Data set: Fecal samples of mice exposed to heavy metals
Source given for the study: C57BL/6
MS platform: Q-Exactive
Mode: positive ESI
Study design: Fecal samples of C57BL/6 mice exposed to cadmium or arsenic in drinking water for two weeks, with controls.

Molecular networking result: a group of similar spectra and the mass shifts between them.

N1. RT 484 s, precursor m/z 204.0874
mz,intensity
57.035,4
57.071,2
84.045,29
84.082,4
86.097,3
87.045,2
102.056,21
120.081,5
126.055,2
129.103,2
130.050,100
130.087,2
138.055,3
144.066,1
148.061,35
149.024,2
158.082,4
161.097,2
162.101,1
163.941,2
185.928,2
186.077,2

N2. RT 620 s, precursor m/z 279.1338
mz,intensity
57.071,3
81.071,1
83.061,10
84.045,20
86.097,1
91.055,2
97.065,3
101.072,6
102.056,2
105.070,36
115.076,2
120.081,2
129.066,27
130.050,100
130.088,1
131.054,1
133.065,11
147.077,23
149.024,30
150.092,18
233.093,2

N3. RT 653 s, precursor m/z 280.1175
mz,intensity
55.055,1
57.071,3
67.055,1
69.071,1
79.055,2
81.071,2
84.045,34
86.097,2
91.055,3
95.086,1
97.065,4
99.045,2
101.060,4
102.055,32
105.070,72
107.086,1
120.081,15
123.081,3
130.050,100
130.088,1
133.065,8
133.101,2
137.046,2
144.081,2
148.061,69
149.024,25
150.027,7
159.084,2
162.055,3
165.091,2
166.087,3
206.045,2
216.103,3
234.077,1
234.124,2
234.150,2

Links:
N3 = N2 +O -HN (0.984)
N3 = N1 +C6H4 (76.030)

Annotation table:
N3: C14H17NO5, [M+H]+, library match (level 2). SMILES O=C(O)CCC(NC(=O)CCc1ccccc1)C(=O)O A positional isomer or stereoisomer could give the same spectrum.
N2: Ion C14H19N2O4+, likely [M+H]+ of C14H18N2O4; structure open. Likely class: Carboxylic acids and derivatives. Confidence 0.96.
N1: Level 2: C8H13NO5 | [M+H]+ | CCC(=O)NC(CCC(=O)O)C(=O)O
